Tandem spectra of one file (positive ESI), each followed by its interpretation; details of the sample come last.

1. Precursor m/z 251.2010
251.2011|100 C16H27O2+ precursor,
95.0857|100 C7H11+,
81.0702|91 C6H9+,
67.0547|68 C5H7+,
121.1014|60 C9H13+,
109.1014|54 C8H13+,
135.1170|43 C10H15+,
133.1014|41 C10H13+,
93.0701|34 C7H9+,
107.0857|31 C8H11+,
215.1798|27 C16H23+ loss of 2 H2O,
79.0545|26 C6H7+,
83.0858|26 C6H11+,
97.0651|24 C6H9O+,
123.1169|20 C9H15+,
111.0807|19 C7H11O+,
233.1905|18 C16H25O+ loss of H2O,
91.0544|17 C7H7+,
69.0703|15 C5H9+,
119.0858|15 C9H11+,
149.1324|13 C11H17+,
97.1014|11 C7H13+
Annotation: Composition C16H27O2+; not identified further. Retention 5.9 min.

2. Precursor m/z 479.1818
226.0503|100 C13H8NO3+,
286.1078|53 C16H16NO4+,
91.0544|22 C7H7+,
268.0974|21 C16H14NO3+,
461.1715|18 C26H25N2O6+ loss of H2O,
415.1657|11 C25H23N2O4+ loss of CH2O2 + H2O,
433.1766|10 C25H25N2O5+ loss of CH2O2,
320.0922|9 C19H14NO4+,
120.0808|9 C8H10N+,
242.1178|7 C15H16NO2+,
274.0867|7 C18H12NO2+,
276.1031|7 C18H14NO2+,
387.1680|7,
86.0965|5 C5H12N+,
302.0796|5,
103.0543|4 C8H7+,
435.1932|4,
314.1036|4,
270.1134|3,
277.1562|3,
166.0863|3,
234.1491|2
Annotation: Likely formula C26H26N2O7 ([M+H]+, ion C26H27N2O7+). Retention 5.6 min.

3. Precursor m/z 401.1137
401.1140|100 C23H17N2O5+ precursor,
199.0869|48 C12H11N2O+,
201.1235|37,
84.0810|23,
102.0915|12,
100.0395|10 C4H6NO2+,
165.1026|6,
154.0867|5,
183.1127|4,
355.1103|3,
138.0919|3,
317.0550|3,
137.1077|3,
166.0863|3,
112.0394|2 C5H6NO2+,
283.1291|2,
168.1014|2,
84.0445|2,
332.2747|2,
120.0813|2,
130.0500|2,
122.0966|2
Annotation: Best formula C23H16N2O5 as [M+H]+; not identified further. Retention 5.9 min.

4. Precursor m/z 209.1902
209.1903|100 C14H25O+ precursor,
191.1797|90 C14H23+ loss of H2O,
69.0703|82 C5H9+,
135.1170|58 C10H15+ loss of C4H10O,
95.0857|57 C7H11+,
109.1014|56 C8H13+,
121.1014|50 C9H13+ loss of C5H12O,
83.0857|47 C6H11+,
81.0701|42 C6H9+,
97.1013|34 C7H13+,
107.0858|32 C8H11+,
149.1328|27 C11H17+ loss of C3H8O,
93.0701|23 C7H9+,
55.0548|23 C4H7+,
111.1171|21 C8H15+ loss of C6H10O,
67.0547|18 C5H7+,
123.1167|16 C9H15+ loss of C5H10O,
97.0649|16 C6H9O+,
57.0705|15 C4H9+,
85.0653|14 C5H9O+,
56.9655|11,
79.0549|11 C6H7+
Annotation: Composition C14H25O+; not identified further. Class: Fatty Acyls. Retention 5.7 min.

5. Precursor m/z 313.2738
313.2741|100 C19H37O3+ precursor,
57.0704|69 C4H9+,
71.0859|60 C5H11+,
95.0856|34 C7H11+,
85.1014|29 C6H13+,
57.0341|23 C3H5O+,
81.0701|17 C6H9+,
83.0857|17 C6H11+,
109.1013|14 C8H13+,
69.0702|12 C5H9+,
67.0546|11 C5H7+,
97.1014|9 C7H13+,
257.2483|8 C16H33O2+ loss of C3H4O,
123.1169|8 C9H15+,
55.0547|5 C4H7+,
239.2376|5 C16H31O+ loss of C3H6O2,
89.0598|4,
137.1323|3 C10H17+,
111.1168|3,
165.8511|2,
227.0031|2,
83.0497|2
Annotation: Composition C19H37O3+; not identified further. Retention 7.7 min.

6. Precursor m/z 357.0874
329.0928|100 C20H13N2O3+ loss of CO,
357.0876|100 C21H13N2O4+ precursor,
311.0818|96 C20H11N2O2+ loss of CH2O2,
175.1187|7,
70.0657|3,
311.0544|2,
91.8680|2
Annotation: Best ion formula, uncertain: C21H13N2O4+. Retention 5.6 min.

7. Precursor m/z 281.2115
263.2012|100 C17H27O2+ loss of H2O,
121.1014|50 C9H13+,
281.2119|46 C17H29O3+ precursor,
133.1014|36 C10H13+,
137.0962|35 C9H13O+,
151.1120|35 C10H15O+,
135.1170|33 C10H15+,
245.1907|27 C17H25O+ loss of 2 H2O,
81.0702|22 C6H9+,
83.0858|21 C6H11+,
227.1801|20 C17H23+ loss of 3 H2O,
147.1173|20 C11H15+,
93.0701|18 C7H9+,
67.0547|18 C5H7+,
95.0857|16 C7H11+,
149.0963|15 C10H13O+,
107.0857|14 C8H11+,
133.0650|13,
258.0791|11,
97.1015|10 C7H13+,
91.0545|10 C7H7+,
165.1274|10
Annotation: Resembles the [M+H-2H2O]+ spectrum of FA 18:2;O3 (m/z 293.2111); the precursor differs by -C. That gives C17H29O3+. The scaffold is a hypothesis. Retention 5.9 min.

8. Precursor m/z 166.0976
124.0871|100 C6H10N3+ loss of C2H2O,
166.0976|34 C8H12N3O+ precursor,
120.0809|17,
125.0823|11,
125.0712|10 C6H9N2O+ loss of C2H3N,
148.0872|2,
115.9642|2
Annotation: Likely formula C8H11N3O ([M+H]+, ion C8H12N3O+). Retention 11.8 min.
Possible structures for C8H11N3O [M+H]+ (probability): N-(2,5-dimethylpyrimidin-4-yl)acetamide, CC(=O)Nc1nc(C)ncc1C (in silico), p=0.09 | CC(=O)Nc1cnc(C)nc1C (in silico), p=0.04 | CC(=O)Nc1nc(C)cnc1C (in silico), p=0.04 | other, p=0.83

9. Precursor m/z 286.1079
286.1079|100 C16H16NO4+ precursor,
226.0503|54 C13H8NO3+ loss of C3H8O,
268.0971|21 C16H14NO3+ loss of H2O,
240.1026|4 C15H14NO2+ loss of CH2O2,
230.0450|3 C12H8NO4+ loss of C4H8,
226.0871|3 C14H12NO2+ loss of C2H4O2,
162.0552|2,
157.0284|2,
184.0394|1,
225.0785|1,
268.1258|1,
253.0742|1
Annotation: Likely formula C16H15NO4 ([M+H]+, ion C16H16NO4+). Retention 6.3 min.

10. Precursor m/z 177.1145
177.1136|100 C9H13N4+ precursor,
136.0878|38 C7H10N3+ loss of C2H3N,
95.0606|35 C5H7N2+ loss of C4H6N2,
122.0715|24 C6H8N3+ loss of C3H5N,
82.0528|14,
135.0768|13,
54.0344|10 C3H4N+,
109.0767|9 C6H9N2+ loss of C3H4N2,
83.0564|9,
150.1027|8 C8H12N3+ loss of HCN,
134.0714|8 C7H8N3+ loss of C2H5N,
68.0499|7 C4H6N+,
160.0871|6 C9H10N3+ loss of NH3,
137.0952|5 C7H11N3+•,
135.0652|4,
97.0762|4 C5H9N2+ loss of C4H4N2,
154.0948|4,
94.0530|4,
96.0687|4,
56.0502|3 C3H6N+,
124.0875|3 C6H10N3+ loss of C3H3N,
96.0640|3
Annotation: Composition C9H13N4+; not identified further. Retention 11.0 min.

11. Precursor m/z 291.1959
273.1853|100 C18H25O2+ loss of H2O,
291.1959|29 C18H27O3+ precursor,
147.0807|13 C10H11O+,
131.0857|12 C10H11+,
255.1752|12 C18H23O+ loss of 2 H2O,
81.0701|12 C6H9+,
119.0858|11 C9H11+,
93.0701|11 C7H9+,
117.0700|11 C9H9+,
133.1014|10 C10H13+,
145.1012|10 C11H13+,
91.0544|10 C7H7+,
95.0857|9 C7H11+,
121.1013|9,
67.0546|9 C5H7+,
159.1173|8 C12H15+,
105.0701|8 C8H9+,
161.0963|8 C11H13O+,
245.1069|8,
135.0807|8 C9H11O+,
79.0544|7 C6H7+,
133.0652|7 C9H9O+
Annotation: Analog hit: Prostaglandin A1 | CCCCCC(O)C=CC1C=CC(=O)C1CCCCCCC(=O)O | [M+H-H2O]+ | delta -28.0313 | -C2H4. Ion formula C18H27O3+. Treat the relationship as a lead only. Retention 5.7 min.

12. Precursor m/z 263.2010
263.2010|100 C17H27O2+ precursor,
121.1014|92 C9H13+,
135.1170|46 C10H15+,
93.0701|39 C7H9+,
107.0857|26 C8H11+,
67.0547|22 C5H7+,
79.0545|21 C6H7+,
81.0702|18 C6H9+,
95.0857|13 C7H11+,
133.1013|9 C10H13+,
91.0543|9 C7H7+,
245.1903|8 C17H25O+ loss of H2O,
149.1328|8 C11H17+,
163.1119|8 C11H15O+,
119.0856|6 C9H11+,
83.0857|6 C6H11+,
147.1168|6 C11H15+,
149.0966|6 C10H13O+,
109.1013|6 C8H13+,
227.1798|6 C17H23+ loss of 2 H2O,
145.1012|6 C11H13+,
137.0965|5 C9H13O+
Annotation: Composition C17H27O2+; not identified further. Retention 5.9 min.

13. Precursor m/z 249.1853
249.1852|100 C16H25O2+ precursor,
193.1225|62 C12H17O2+ loss of C4H8,
57.0704|17 C4H9+,
137.0598|8 C8H9O2+,
121.1014|3 C9H13+,
203.0586|2
Annotation: Composition C16H25O2+; not identified further. Retention 6.3 min.

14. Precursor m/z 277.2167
97.0650|100 C6H9O+,
277.2165|56 C18H29O2+ precursor,
55.0184|37 C3H3O+,
147.1171|31 C11H15+,
81.0702|24 C6H9+,
165.1276|22 C11H17O+,
67.0546|21 C5H7+,
95.0857|19 C7H11+,
119.0859|17 C9H11+,
93.0701|16 C7H9+,
135.1172|14 C10H15+,
121.1015|14 C9H13+,
79.0545|14 C6H7+,
69.0704|13 C5H9+,
105.0700|13 C8H9+,
107.0857|12 C8H11+,
91.0544|12 C7H7+,
259.2057|11 C18H27O+ loss of H2O,
125.0963|11 C8H13O+,
249.2217|10 C17H29O+ loss of CO,
133.1014|9 C10H13+,
163.1122|9 C11H15O+
Annotation: Composition C18H29O2+; not identified further. Retention 6.4 min.

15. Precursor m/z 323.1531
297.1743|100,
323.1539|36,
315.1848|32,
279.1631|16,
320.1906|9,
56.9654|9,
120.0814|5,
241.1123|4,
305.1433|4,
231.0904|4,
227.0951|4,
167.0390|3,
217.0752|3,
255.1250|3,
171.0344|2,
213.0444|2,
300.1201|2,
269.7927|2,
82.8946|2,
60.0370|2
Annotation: No confident match or formula. Retention 5.7 min.

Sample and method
Source given for the study: Bacteria
MS platform: Q Exactive
Strain: JB182
Study: Cheese culture extracts 20190516
